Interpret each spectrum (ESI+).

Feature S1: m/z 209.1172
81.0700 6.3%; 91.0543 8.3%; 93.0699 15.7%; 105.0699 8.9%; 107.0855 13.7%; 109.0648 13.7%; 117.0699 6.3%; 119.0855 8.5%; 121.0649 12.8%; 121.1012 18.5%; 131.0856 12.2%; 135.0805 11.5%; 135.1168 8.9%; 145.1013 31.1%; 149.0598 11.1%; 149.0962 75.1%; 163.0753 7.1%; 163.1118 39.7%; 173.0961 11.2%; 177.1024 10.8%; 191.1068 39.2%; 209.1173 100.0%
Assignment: The ion is C12H17O3+. RT 475 s.

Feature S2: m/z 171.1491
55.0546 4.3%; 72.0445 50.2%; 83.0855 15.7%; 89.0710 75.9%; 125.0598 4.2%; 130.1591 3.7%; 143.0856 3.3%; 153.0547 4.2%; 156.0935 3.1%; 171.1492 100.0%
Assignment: C9H19N2O+; most likely C9H18N2O as [M+H]+. No structure assigned. RT 479 s.
Ranked candidates for C9H18N2O [M+H]+: 49% 3-Cyclohexyl-1,1-dimethylurea, CN(C)C(=O)NC1CCCCC1 | 51% none of these

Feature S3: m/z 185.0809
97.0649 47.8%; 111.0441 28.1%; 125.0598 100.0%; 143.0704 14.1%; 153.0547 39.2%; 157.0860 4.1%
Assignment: The ion is C9H13O4+. RT 480 s.

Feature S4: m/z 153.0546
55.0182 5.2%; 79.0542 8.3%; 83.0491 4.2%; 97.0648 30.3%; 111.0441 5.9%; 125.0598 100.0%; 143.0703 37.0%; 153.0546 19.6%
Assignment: The ion is C8H9O3+. RT 481 s.

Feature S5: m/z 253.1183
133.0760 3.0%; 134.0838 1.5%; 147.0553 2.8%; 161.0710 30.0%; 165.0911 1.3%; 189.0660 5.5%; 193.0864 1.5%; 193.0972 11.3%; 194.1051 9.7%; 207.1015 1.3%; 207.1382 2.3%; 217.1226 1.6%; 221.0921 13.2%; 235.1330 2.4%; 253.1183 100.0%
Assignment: C12H17N2O4+; most likely C12H16N2O4 as [M+H]+. No structure assigned. RT 483 s.
Ranked candidates for C12H16N2O4 [M+H]+: 11% methyl 3-[5-(3-methoxy-3-oxopropyl)pyrazin-2-yl]propanoate, COC(=O)CCc1cnc(CCC(=O)OC)cn1 | 89% none of these

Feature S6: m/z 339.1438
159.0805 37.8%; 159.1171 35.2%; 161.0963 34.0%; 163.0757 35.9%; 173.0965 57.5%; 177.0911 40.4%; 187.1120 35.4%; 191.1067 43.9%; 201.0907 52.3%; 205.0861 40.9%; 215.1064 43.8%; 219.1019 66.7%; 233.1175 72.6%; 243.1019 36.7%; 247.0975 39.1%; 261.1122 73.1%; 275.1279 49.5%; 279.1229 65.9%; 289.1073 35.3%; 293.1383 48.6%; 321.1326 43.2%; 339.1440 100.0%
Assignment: C17H23O7+; most likely C17H22O7 as [M+H]+. No structure assigned. RT 484 s.

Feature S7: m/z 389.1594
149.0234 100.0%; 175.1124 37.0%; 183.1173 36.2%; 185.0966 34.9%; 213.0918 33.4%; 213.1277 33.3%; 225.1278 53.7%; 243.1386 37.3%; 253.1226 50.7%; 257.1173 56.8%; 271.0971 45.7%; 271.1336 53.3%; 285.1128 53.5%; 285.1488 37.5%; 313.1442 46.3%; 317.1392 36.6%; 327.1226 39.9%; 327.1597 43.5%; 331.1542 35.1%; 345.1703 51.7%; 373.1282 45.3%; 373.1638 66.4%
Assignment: Ion formula probably C21H25O7+. RT 488 s.

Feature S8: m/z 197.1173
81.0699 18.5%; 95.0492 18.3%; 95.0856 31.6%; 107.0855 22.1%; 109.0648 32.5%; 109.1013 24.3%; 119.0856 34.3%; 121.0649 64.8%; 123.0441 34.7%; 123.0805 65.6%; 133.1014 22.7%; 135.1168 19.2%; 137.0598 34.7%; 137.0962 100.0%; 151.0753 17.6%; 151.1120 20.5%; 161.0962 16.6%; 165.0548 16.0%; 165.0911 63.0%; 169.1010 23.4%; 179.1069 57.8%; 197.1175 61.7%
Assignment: The ion is C11H17O3+. RT 491 s.

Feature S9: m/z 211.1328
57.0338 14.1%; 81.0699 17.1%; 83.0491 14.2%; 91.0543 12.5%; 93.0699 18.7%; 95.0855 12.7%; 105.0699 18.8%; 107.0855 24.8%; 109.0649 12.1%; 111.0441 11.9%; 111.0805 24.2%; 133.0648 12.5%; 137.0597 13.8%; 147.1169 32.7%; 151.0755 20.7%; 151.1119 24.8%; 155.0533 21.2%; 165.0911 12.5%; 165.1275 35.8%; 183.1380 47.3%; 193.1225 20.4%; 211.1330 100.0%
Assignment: The ion is C12H19O3+. RT 495 s.

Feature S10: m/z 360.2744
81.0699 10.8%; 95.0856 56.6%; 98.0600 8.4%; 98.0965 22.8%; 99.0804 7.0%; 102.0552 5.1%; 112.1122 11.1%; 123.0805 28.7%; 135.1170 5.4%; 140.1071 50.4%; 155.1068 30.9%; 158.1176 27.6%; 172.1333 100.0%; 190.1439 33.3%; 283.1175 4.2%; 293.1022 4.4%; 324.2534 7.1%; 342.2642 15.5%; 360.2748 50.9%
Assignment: C19H38NO5+; most likely C19H37NO5 as [M+H]+. No structure assigned. RT 496 s.

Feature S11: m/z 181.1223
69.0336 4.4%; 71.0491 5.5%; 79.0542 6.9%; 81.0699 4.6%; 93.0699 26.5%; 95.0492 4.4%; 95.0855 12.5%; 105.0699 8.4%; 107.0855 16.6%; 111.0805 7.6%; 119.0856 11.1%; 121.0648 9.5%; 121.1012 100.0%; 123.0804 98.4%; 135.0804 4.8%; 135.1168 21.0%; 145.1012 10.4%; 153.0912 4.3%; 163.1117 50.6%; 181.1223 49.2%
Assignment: The ion is C11H17O2+. RT 496 s.

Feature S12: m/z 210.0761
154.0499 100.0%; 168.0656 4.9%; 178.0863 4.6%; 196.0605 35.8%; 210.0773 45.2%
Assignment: The ion is C10H12NO4+. RT 498 s.

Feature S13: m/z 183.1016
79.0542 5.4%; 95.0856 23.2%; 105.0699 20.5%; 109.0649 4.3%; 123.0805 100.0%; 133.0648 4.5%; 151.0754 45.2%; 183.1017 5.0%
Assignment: The ion is C10H15O3+. RT 504 s.

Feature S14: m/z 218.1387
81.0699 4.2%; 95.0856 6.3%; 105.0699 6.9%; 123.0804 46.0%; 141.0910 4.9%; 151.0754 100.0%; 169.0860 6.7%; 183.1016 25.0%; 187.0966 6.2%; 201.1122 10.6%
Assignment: The ion is C10H20NO4+. RT 504 s.

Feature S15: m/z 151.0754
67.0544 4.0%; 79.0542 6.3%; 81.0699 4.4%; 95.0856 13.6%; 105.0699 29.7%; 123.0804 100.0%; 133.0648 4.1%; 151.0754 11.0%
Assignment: The ion is C9H11O2+. RT 505 s.

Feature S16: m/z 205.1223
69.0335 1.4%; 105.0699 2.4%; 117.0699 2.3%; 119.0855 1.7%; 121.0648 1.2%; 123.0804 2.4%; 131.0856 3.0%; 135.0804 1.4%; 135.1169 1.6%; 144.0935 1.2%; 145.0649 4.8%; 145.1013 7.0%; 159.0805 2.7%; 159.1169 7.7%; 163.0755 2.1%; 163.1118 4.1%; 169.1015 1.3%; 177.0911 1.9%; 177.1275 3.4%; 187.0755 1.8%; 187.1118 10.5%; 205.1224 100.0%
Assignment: The ion is C13H17O2+. RT 507 s.

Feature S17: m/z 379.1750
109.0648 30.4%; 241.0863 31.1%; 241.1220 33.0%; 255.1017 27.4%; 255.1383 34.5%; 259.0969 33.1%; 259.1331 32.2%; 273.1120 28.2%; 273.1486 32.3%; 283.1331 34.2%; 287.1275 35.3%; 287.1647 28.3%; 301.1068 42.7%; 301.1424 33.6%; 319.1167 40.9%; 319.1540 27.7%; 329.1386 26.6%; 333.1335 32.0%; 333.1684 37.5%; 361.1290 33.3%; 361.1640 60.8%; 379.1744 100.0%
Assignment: C20H27O7+; most likely C20H26O7 as [M+H]+. No structure assigned. RT 507 s.

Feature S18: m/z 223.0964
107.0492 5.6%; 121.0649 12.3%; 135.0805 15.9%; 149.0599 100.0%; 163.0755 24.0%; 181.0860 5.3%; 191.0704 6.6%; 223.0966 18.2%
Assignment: The ion is C12H15O4+. RT 508 s.

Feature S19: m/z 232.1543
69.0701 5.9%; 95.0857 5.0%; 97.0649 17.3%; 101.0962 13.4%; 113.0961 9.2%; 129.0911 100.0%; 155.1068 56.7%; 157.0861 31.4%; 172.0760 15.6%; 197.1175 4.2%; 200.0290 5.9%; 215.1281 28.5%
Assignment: The ion is C11H22NO4+. RT 508 s.

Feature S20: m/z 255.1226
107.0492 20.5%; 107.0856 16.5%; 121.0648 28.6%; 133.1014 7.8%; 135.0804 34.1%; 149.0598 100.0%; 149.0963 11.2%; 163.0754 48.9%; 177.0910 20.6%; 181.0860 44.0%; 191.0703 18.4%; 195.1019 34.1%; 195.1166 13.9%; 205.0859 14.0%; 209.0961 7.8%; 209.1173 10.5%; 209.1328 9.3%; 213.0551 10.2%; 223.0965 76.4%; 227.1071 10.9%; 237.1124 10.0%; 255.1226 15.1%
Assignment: C13H19O5+; most likely C13H18O5 as [M+H]+. No structure assigned. RT 509 s.

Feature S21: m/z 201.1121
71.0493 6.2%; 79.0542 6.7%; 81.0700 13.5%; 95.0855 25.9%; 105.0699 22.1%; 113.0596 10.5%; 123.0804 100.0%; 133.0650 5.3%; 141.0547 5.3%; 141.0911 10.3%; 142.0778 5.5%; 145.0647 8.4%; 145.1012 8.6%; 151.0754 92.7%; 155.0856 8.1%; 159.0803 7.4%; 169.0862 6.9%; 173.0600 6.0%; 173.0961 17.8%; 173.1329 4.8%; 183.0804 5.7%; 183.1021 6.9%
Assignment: The ion is C10H17O4+. RT 509 s.

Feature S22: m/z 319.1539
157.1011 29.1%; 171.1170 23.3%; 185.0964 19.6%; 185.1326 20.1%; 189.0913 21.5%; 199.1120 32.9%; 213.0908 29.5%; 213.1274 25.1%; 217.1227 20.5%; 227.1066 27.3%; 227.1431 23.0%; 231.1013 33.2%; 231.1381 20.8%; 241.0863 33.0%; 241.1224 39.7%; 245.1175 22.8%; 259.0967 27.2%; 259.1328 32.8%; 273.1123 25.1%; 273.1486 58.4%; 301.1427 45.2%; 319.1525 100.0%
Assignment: The ion is C18H23O5+. RT 510 s.

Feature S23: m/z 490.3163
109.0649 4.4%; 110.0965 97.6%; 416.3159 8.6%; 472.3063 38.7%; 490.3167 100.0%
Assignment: The ion is C28H44NO6+. RT 512 s.

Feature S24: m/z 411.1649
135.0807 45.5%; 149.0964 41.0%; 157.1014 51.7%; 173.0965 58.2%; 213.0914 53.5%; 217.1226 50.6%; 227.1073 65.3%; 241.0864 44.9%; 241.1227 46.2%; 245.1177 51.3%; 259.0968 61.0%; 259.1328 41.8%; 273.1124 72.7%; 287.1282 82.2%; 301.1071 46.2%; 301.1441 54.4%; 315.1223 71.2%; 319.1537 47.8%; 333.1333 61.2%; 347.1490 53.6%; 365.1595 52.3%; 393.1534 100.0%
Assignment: The ion is C20H27O9+. RT 514 s.

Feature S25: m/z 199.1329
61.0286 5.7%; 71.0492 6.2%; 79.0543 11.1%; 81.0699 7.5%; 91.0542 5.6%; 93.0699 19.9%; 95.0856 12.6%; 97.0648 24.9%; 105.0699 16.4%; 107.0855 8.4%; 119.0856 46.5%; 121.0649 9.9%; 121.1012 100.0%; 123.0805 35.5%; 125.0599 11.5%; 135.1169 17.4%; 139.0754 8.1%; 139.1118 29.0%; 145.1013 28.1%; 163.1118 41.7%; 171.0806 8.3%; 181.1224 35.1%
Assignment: C11H19O3+; most likely C11H18O3 as [M+H]+. No structure assigned. RT 516 s.

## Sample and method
Listed for the study as a whole: Synechococcus, environmental samples
Mass spectrometer: Q Exactive
Preparation in this study: Positive mode LC-MS/MS on a Q Exactive; marine dissolved organic matter and algal extracts.
Method: positive mode MS/MS, Q Exactive
Data set: DOM Interlab-LCMS 2021 - lab22
